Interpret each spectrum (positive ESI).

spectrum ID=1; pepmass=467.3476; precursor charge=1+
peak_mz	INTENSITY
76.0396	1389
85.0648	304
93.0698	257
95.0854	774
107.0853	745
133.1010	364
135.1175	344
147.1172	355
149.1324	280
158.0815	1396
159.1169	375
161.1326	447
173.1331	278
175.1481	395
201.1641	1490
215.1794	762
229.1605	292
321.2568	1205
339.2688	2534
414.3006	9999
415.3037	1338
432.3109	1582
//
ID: Formula C26H43NO5, ion [M+NH4]+. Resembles Glycoursodeoxycholic acid (CC(CCC(=O)NCC(=O)O)C1CCC2C3C(O)CC4CC(O)CCC4(C)C3CCC12C) but not peak for peak; possibly an isomer. (Steroids and steroid derivatives). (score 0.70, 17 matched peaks). It comes off at 304 s.
Fragment ions: 432.3109: C26H42NO4+ (loss of H2O + NH3); 414.3006: C26H40NO3+ (loss of 2 H2O + NH3); 339.2688: C24H35O+; 321.2568: C24H33+; 215.1794: C16H23+; 201.1641: C15H21+; 175.1481: C13H19+; 161.1326: C12H17+; 159.1169: C12H15+; 158.0815: C7H12NO3+; 149.1324: C11H17+; 147.1172: C11H15+; 133.1010: C10H13+; 76.0396: C2H6NO2+

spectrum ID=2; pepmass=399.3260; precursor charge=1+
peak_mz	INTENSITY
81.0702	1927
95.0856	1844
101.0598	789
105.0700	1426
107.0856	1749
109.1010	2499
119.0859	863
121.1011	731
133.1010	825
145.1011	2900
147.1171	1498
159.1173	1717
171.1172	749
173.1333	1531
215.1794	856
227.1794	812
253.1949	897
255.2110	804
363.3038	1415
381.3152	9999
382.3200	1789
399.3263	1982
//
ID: The ion is C27H43O2+. Likely class: Steroids and steroid derivatives. Estimated probability 1.00. It comes off at 304 s.
Fragment ions: 399.3263: C27H43O2+ precursor; 381.3152: C27H41O+ (loss of H2O); 363.3038: C27H39+ (loss of 2 H2O); 255.2110: C19H27+; 253.1949: C19H25+; 227.1794: C17H23+; 215.1794: C16H23+; 173.1333: C13H17+; 171.1172: C13H15+; 159.1173: C12H15+; 147.1171: C11H15+; 145.1011: C11H13+; 133.1010: C10H13+; 121.1011: C9H13+; 119.0859: C9H11+; 109.1010: C8H13+; 107.0856: C8H11+; 105.0700: C8H9+; 101.0598: C5H9O2+; 95.0856: C7H11+; 81.0702: C6H9+

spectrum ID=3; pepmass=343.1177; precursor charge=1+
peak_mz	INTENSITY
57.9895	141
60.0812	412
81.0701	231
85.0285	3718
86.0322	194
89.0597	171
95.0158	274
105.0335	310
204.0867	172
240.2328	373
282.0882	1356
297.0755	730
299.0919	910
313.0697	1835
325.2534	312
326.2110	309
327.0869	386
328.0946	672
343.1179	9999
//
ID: C19H19O6+; most likely C19H18O6 as [M+H]+. No structure assigned. Likely class: Flavonoids. Estimated probability 0.82. It comes off at 304 s.
Candidates for C19H18O6 [M+H]+, with the chance of each: zapotin, COc1cccc(OC)c1-c1cc(=O)c2c(OC)c(OC)ccc2o1, p=0.14; Scutellarein tetramethyl ether, COc1ccc(-c2cc(=O)c3c(OC)c(OC)c(OC)cc3o2)cc1, p=0.04; something else, p=0.82
Fragment ions: 343.1179: C19H19O6+ precursor; 328.0946: C18H16O6+•; 327.0869: C18H15O6+ (loss of CH4); 313.0697: C17H13O6+ (loss of C2H6); 299.0919: C17H15O5+ (loss of C2H4O); 297.0755: C17H13O5+ (loss of C2H6O); 282.0882: C17H14O4+•; 105.0335: C7H5O+; 89.0597: C4H9O2+; 85.0285: C4H5O2+; 81.0701: C6H9+

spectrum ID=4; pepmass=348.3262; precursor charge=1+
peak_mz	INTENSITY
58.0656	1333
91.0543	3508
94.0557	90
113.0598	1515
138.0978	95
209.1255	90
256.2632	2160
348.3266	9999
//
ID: C23H42NO+; most likely C23H42NO as [M]+. No structure assigned. Likely class: Benzene and substituted derivatives. Estimated probability 0.96. It comes off at 306 s.
Candidates for C23H42NO [M]+, with the chance of each: C[N+](C)(CCCCCCCCCCCCCCO)Cc1ccccc1 (in silico), p=0.20; something else, p=0.80
Fragment ions: 348.3266: C23H42NO+ precursor; 256.2632: C16H34NO+ (loss of C7H8); 91.0543: C7H7+; 58.0656: C3H8N+

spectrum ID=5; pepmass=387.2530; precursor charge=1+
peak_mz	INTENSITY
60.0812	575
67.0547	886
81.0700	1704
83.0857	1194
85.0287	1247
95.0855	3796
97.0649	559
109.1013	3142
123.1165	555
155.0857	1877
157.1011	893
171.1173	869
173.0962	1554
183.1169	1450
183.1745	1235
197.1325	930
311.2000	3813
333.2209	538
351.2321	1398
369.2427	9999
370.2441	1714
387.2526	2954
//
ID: The ion is C24H35O4+. Estimated probability 1.00. It comes off at 307 s.
Fragment ions: 387.2526: C24H35O4+ precursor; 369.2427: C24H33O3+ (loss of H2O); 351.2321: C24H31O2+ (loss of 2 H2O); 333.2209: C24H29O+ (loss of 3 H2O); 311.2000: C21H27O2+ (loss of C3H8O2); 197.1325: C15H17+; 183.1745: C12H23O+; 183.1169: C14H15+; 173.0962: C12H13O+; 171.1173: C13H15+; 157.1011: C12H13+; 155.0857: C12H11+; 123.1165: C9H15+; 109.1013: C8H13+; 97.0649: C6H9O+; 95.0855: C7H11+; 85.0287: C4H5O2+; 83.0857: C6H11+; 81.0700: C6H9+; 67.0547: C5H7+

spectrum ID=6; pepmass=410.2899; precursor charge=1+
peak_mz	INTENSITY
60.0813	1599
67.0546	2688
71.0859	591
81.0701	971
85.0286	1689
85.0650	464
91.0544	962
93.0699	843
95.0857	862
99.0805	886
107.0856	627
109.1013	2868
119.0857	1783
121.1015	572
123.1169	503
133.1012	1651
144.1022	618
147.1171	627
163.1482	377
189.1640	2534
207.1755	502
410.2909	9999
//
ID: Lipid: CAR 16:3;O (C23H39NO5, [M+H]+). It comes off at 308 s.
Fragment ions: 410.2909: C23H40NO5+ precursor; 189.1640: C14H21+; 163.1482: C12H19+; 147.1171: C11H15+; 144.1022: C7H14NO2+; 133.1012: C10H13+; 123.1169: C9H15+; 121.1015: C9H13+; 119.0857: C9H11+; 109.1013: C8H13+; 107.0856: C8H11+; 99.0805: C6H11O+; 95.0857: C7H11+; 93.0699: C7H9+; 91.0544: C7H7+; 85.0650: C5H9O+; 85.0286: C4H5O2+; 81.0701: C6H9+; 71.0859: C5H11+; 67.0546: C5H7+; 60.0813: C3H10N+

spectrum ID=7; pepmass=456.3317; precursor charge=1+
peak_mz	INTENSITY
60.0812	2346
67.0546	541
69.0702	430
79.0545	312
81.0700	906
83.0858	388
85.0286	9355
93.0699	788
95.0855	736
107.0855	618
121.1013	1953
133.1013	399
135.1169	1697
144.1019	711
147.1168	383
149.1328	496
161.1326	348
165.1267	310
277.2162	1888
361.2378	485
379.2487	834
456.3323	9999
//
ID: acylcarnitine; CAR 18:2;O2; C25H45NO6; [M+H]+. It comes off at 310 s.
Fragment ions: 456.3323: C25H46NO6+ precursor; 379.2487: C22H35O5+ (loss of C3H11NO); 361.2378: C22H33O4+ (loss of C3H13NO2); 277.2162: C18H29O2+; 149.1328: C11H17+; 147.1168: C11H15+; 144.1019: C7H14NO2+; 135.1169: C10H15+; 133.1013: C10H13+; 121.1013: C9H13+; 107.0855: C8H11+; 95.0855: C7H11+; 93.0699: C7H9+; 85.0286: C4H5O2+; 83.0858: C6H11+; 81.0700: C6H9+; 69.0702: C5H9+; 67.0546: C5H7+; 60.0812: C3H10N+

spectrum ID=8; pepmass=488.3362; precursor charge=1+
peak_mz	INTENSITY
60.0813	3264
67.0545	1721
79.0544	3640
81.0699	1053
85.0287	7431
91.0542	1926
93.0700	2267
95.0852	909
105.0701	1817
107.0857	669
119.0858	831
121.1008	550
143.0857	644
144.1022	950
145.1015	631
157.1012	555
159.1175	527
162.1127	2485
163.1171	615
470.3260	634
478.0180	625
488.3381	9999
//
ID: The ion is C29H46NO5+. Likely class: Fatty Acyls. Estimated probability 0.99. It comes off at 311 s.
Fragment ions: 488.3381: C29H46NO5+ precursor; 470.3260: C29H44NO4+ (loss of H2O); 162.1127: C7H16NO3+; 159.1175: C12H15+; 157.1012: C12H13+; 145.1015: C11H13+; 144.1022: C7H14NO2+; 143.0857: C11H11+; 121.1008: C9H13+; 119.0858: C9H11+; 107.0857: C8H11+; 105.0701: C8H9+; 95.0852: C7H11+; 93.0700: C7H9+; 91.0542: C7H7+; 85.0287: C4H5O2+; 81.0699: C6H9+; 79.0544: C6H7+; 67.0545: C5H7+; 60.0813: C3H10N+

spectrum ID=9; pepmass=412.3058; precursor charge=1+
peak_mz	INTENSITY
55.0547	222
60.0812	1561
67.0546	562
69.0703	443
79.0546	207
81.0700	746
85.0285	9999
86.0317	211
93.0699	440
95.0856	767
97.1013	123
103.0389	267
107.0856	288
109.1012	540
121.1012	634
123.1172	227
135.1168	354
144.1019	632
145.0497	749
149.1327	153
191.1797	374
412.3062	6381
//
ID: CAR 16:2;O, C23H41NO5, [M+H]+; acylcarnitine by its class-specific fragments. It comes off at 311 s.
Fragment ions: 412.3062: C23H42NO5+ precursor; 145.0497: C6H9O4+; 144.1019: C7H14NO2+; 121.1012: C9H13+; 109.1012: C8H13+; 95.0856: C7H11+; 93.0699: C7H9+; 85.0285: C4H5O2+; 81.0700: C6H9+; 69.0703: C5H9+; 67.0546: C5H7+; 60.0812: C3H10N+

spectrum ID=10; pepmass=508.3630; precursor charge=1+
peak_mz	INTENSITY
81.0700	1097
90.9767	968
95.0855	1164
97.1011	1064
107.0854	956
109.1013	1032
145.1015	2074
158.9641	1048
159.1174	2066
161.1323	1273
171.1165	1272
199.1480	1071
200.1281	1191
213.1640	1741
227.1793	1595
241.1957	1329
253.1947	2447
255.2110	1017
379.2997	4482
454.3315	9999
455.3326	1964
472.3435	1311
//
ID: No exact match. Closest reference: glycocholic acid, CC(CCC(=O)NCC(=O)O)C1CCC2C3C(O)CC4CC(O)CCC4(C)C3CC(O)C12C ([M+H]+ 466.3163), shifted by +42.0470 (+C3H6). That gives C29H49NO6 ([M+H]+). The link is tentative. It comes off at 312 s.
Fragment ions: 472.3435: C29H46NO4+ (loss of 2 H2O); 454.3315: C29H44NO3+ (loss of 3 H2O); 379.2997: C27H39O+; 255.2110: C19H27+; 253.1947: C19H25+; 241.1957: C18H25+; 227.1793: C17H23+; 213.1640: C16H21+; 200.1281: C10H18NO3+; 199.1480: C15H19+; 171.1165: C13H15+; 161.1323: C12H17+; 159.1174: C12H15+; 145.1015: C11H13+; 109.1013: C8H13+; 107.0854: C8H11+; 97.1011: C7H13+; 95.0855: C7H11+; 81.0700: C6H9+

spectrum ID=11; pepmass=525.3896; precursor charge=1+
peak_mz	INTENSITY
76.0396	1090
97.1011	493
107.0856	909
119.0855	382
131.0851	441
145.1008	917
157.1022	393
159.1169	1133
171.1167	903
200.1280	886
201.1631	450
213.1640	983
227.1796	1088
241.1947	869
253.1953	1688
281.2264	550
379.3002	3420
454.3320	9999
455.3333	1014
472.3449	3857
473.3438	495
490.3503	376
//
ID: C29H53N2O6+; most likely C29H49NO6 as [M+NH4]+. No structure assigned. Estimated probability 0.96. It comes off at 312 s.
Candidates for C29H49NO6 [M+NH4]+, with the chance of each: CC(CCCC(C)C1CCC2C3C(O)CC4CC(O)CCC4(C)C3CC(O)C12C)C(=O)NCC(=O)O (in silico), p=0.16; something else, p=0.84
Fragment ions: 454.3320: C29H44NO3+ (loss of H9NO3); 379.3002: C27H39O+; 281.2264: C21H29+; 253.1953: C19H25+; 241.1947: C18H25+; 227.1796: C17H23+; 213.1640: C16H21+; 201.1631: C15H21+; 200.1280: C10H18NO3+; 171.1167: C13H15+; 159.1169: C12H15+; 145.1008: C11H13+; 131.0851: C10H11+; 107.0856: C8H11+; 97.1011: C7H13+; 76.0396: C2H6NO2+

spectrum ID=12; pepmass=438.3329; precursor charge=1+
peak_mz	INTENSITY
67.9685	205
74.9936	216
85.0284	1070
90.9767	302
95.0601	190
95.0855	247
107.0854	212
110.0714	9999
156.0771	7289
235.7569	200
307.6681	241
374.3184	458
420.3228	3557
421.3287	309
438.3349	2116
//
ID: C24H44N3O4+; most likely C24H43N3O4 as [M+H]+. No structure assigned. Estimated probability 0.99. It comes off at 313 s.
Fragment ions: 438.3349: C24H44N3O4+ precursor; 420.3228: C24H42N3O3+ (loss of H2O); 156.0771: C6H10N3O2+; 110.0714: C5H8N3+; 85.0284: C4H5O2+

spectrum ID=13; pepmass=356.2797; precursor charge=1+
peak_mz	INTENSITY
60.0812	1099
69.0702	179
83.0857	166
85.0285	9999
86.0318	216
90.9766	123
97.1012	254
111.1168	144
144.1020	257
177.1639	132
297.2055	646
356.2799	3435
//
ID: CAR 13:1, C20H37NO4, [M+H]+; acylcarnitine by its class-specific fragments. Double-bond position and branching are not determined. It comes off at 313 s.
Fragment ions: 356.2799: C20H38NO4+ precursor; 297.2055: C17H29O4+ (loss of C3H9N); 85.0285: C4H5O2+; 60.0812: C3H10N+

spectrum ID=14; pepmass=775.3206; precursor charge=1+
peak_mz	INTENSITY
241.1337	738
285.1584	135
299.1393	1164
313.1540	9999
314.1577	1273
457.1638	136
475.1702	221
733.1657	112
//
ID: The ion is C40H47N4O12+. Likely class: Tetrapyrroles and derivatives. Estimated probability 0.97. It comes off at 316 s.
Fragment ions: 313.1540: C18H21N2O3+; 299.1393: C17H19N2O3+; 241.1337: C15H17N2O+

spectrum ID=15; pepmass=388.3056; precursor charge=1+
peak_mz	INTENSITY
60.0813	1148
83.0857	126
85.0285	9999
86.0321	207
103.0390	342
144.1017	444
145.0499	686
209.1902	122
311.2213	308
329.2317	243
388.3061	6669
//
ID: [M+H]+ of CAR 14:0;O, C21H41NO5 (rule-based lipid annotation). Only the carbons, unsaturation and extra oxygens of the chain are known. It comes off at 316 s.
Fragment ions: 388.3061: C21H42NO5+ precursor; 145.0499: C6H9O4+; 144.1017: C7H14NO2+; 85.0285: C4H5O2+; 60.0813: C3H10N+

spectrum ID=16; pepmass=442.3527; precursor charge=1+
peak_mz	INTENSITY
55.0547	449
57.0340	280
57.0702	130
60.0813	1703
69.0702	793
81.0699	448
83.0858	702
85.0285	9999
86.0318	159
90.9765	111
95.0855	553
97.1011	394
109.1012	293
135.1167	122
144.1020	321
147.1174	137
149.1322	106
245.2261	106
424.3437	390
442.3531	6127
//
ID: acylcarnitine; CAR 18:1;O; C25H47NO5; [M+H]+. Only the carbons, unsaturation and extra oxygens of the chain are known. It comes off at 317 s.
Fragment ions: 442.3531: C25H48NO5+ precursor; 95.0855: C7H11+; 85.0285: C4H5O2+; 83.0858: C6H11+; 81.0699: C6H9+; 69.0702: C5H9+; 60.0813: C3H10N+; 55.0547: C4H7+

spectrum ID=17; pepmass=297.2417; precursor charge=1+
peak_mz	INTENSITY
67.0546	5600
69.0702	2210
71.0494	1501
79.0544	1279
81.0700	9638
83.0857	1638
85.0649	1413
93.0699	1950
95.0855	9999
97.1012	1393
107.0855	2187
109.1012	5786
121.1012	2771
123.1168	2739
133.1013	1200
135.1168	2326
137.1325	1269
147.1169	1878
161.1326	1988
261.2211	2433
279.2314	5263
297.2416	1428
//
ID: The ion is C18H33O3+. Estimated probability 1.00. It comes off at 317 s.
Fragment ions: 297.2416: C18H33O3+ precursor; 279.2314: C18H31O2+ (loss of H2O); 261.2211: C18H29O+ (loss of 2 H2O); 161.1326: C12H17+; 147.1169: C11H15+; 137.1325: C10H17+; 135.1168: C10H15+; 133.1013: C10H13+; 123.1168: C9H15+; 121.1012: C9H13+; 109.1012: C8H13+; 107.0855: C8H11+; 97.1012: C7H13+; 95.0855: C7H11+; 93.0699: C7H9+; 85.0649: C5H9O+; 83.0857: C6H11+; 81.0700: C6H9+; 79.0544: C6H7+; 71.0494: C4H7O+; 69.0702: C5H9+; 67.0546: C5H7+

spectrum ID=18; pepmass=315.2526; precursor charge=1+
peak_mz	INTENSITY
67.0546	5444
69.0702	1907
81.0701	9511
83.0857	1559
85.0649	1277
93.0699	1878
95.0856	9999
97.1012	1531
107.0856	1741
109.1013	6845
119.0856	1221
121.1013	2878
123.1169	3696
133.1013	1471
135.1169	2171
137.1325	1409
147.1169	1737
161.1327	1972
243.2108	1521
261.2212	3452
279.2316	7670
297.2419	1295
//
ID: C18H35O4+; most likely C18H34O4 as [M+H]+. No structure assigned. Estimated probability 0.81. It comes off at 319 s.
Candidates for C18H34O4 [M+H]+, with the chance of each: 18-hydroxy-(9,10)-epoxy-octadecanoate, O=C(O)CCCCCCCC1OC1CCCCCCCCO, p=0.10; something else, p=0.90
Fragment ions: 297.2419: C18H33O3+ (loss of H2O); 279.2316: C18H31O2+ (loss of 2 H2O); 261.2212: C18H29O+ (loss of 3 H2O); 243.2108: C18H27+ (loss of H8O4); 161.1327: C12H17+; 147.1169: C11H15+; 137.1325: C10H17+; 135.1169: C10H15+; 133.1013: C10H13+; 123.1169: C9H15+; 121.1013: C9H13+; 119.0856: C9H11+; 109.1013: C8H13+; 107.0856: C8H11+; 97.1012: C7H13+; 95.0856: C7H11+; 93.0699: C7H9+; 85.0649: C5H9O+; 83.0857: C6H11+; 81.0701: C6H9+; 69.0702: C5H9+; 67.0546: C5H7+

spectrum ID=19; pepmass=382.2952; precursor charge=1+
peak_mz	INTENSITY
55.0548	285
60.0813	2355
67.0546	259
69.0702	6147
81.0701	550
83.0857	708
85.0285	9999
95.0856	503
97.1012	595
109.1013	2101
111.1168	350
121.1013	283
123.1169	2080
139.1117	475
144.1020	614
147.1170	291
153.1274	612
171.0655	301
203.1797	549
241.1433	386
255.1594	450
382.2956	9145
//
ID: Fragments are those of a acylcarnitine. Mass fits CAR 15:2, C22H39NO4, as [M+H]+. It comes off at 319 s.
Fragment ions: 382.2956: C22H40NO4+ precursor; 255.1594: C14H23O4+; 203.1797: C15H23+; 153.1274: C10H17O+; 144.1020: C7H14NO2+; 139.1117: C9H15O+; 123.1169: C9H15+; 109.1013: C8H13+; 97.1012: C7H13+; 95.0856: C7H11+; 85.0285: C4H5O2+; 83.0857: C6H11+; 81.0701: C6H9+; 69.0702: C5H9+; 60.0813: C3H10N+

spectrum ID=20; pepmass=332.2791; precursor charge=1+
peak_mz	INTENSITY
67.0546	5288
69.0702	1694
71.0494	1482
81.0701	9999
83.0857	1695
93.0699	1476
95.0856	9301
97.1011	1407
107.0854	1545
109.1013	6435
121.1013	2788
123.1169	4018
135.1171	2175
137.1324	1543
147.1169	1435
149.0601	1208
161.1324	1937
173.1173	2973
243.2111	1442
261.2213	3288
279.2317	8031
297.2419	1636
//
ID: C18H38NO4+; most likely C18H34O4 as [M+NH4]+. No structure assigned. Estimated probability 0.98. It comes off at 319 s.
Fragment ions: 297.2419: C18H33O3+ (loss of H2O + NH3); 279.2317: C18H31O2+ (loss of 2 H2O + NH3); 261.2213: C18H29O+ (loss of H9NO3); 243.2111: C18H27+ (loss of H11NO4); 173.1173: C9H17O3+; 161.1324: C12H17+; 147.1169: C11H15+; 137.1324: C10H17+; 135.1171: C10H15+; 123.1169: C9H15+; 121.1013: C9H13+; 109.1013: C8H13+; 107.0854: C8H11+; 97.1011: C7H13+; 95.0856: C7H11+; 93.0699: C7H9+; 83.0857: C6H11+; 81.0701: C6H9+; 71.0494: C4H7O+; 69.0702: C5H9+; 67.0546: C5H7+

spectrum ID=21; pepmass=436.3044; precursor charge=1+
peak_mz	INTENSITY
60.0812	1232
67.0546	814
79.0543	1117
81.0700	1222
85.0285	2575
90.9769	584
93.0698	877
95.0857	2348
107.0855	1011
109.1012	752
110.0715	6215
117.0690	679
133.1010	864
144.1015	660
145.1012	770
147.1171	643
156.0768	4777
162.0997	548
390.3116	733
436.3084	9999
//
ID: Level 3: CAR 18:4;O | C25H41NO5 | [M+H]+. The places of the oxygens and of any double bond are not determined. It comes off at 319 s.
Fragment ions: 436.3084: C25H42NO5+ precursor; 147.1171: C11H15+; 145.1012: C11H13+; 144.1015: C7H14NO2+; 133.1010: C10H13+; 117.0690: C9H9+; 109.1012: C8H13+; 107.0855: C8H11+; 95.0857: C7H11+; 93.0698: C7H9+; 85.0285: C4H5O2+; 81.0700: C6H9+; 79.0543: C6H7+; 67.0546: C5H7+; 60.0812: C3H10N+

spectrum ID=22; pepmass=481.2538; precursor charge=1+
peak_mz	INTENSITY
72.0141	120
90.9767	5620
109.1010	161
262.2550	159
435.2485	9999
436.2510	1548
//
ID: Not annotated. It comes off at 320 s.

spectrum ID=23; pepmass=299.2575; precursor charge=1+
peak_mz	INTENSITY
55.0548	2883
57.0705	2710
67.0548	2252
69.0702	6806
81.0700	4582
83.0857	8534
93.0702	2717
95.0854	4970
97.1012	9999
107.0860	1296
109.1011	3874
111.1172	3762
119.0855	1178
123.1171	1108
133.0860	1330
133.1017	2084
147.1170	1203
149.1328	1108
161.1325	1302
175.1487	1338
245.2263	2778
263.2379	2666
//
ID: The ion is C18H35O3+. Estimated probability 1.00. It comes off at 321 s.
Fragment ions: 263.2379: C18H31O+ (loss of 2 H2O); 245.2263: C18H29+ (loss of 3 H2O); 161.1325: C12H17+; 149.1328: C11H17+; 147.1170: C11H15+; 133.1017: C10H13+; 123.1171: C9H15+; 119.0855: C9H11+; 111.1172: C8H15+; 109.1011: C8H13+; 107.0860: C8H11+; 97.1012: C7H13+; 95.0854: C7H11+; 93.0702: C7H9+; 83.0857: C6H11+; 81.0700: C6H9+; 69.0702: C5H9+; 67.0548: C5H7+; 57.0705: C4H9+; 55.0548: C4H7+

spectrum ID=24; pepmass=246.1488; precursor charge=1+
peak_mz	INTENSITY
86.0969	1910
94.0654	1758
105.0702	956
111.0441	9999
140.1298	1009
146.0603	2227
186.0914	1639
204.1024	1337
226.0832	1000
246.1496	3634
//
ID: C15H20NO2+; most likely C15H19NO2 as [M+H]+. No structure assigned. Estimated probability 0.80. It comes off at 322 s.
Fragment ions: 246.1496: C15H20NO2+ precursor; 204.1024: C12H14NO2+ (loss of C3H6); 186.0914: C12H12NO+ (loss of C3H8O); 146.0603: C9H8NO+; 111.0441: C6H7O2+; 105.0702: C8H9+; 94.0654: C6H8N+; 86.0969: C5H12N+

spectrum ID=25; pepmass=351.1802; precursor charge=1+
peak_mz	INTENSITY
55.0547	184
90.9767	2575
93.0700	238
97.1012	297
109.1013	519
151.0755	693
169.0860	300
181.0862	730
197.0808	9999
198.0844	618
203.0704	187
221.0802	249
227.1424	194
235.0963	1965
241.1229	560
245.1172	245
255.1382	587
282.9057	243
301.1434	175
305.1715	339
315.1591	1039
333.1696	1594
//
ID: C19H27O6+; most likely C19H26O6 as [M+H]+. No structure assigned. Estimated probability 0.81. It comes off at 324 s.
Fragment ions: 333.1696: C19H25O5+ (loss of H2O); 315.1591: C19H23O4+ (loss of 2 H2O); 255.1382: C17H19O2+ (loss of C2H8O4); 241.1229: C16H17O2+; 235.0963: C13H15O4+; 197.0808: C10H13O4+; 181.0862: C10H13O3+; 151.0755: C9H11O2+; 109.1013: C8H13+

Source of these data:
Species: Homo sapiens
Mass spectrometer: Q Exactive
Preparation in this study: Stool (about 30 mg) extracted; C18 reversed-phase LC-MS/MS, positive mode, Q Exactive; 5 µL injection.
This injection: clinical group: inflammatory bowel disease; method: C18 reversed-phase, positive mode, Q Exactive; material: feces
Title: SEED - Hyperbaric
Accession: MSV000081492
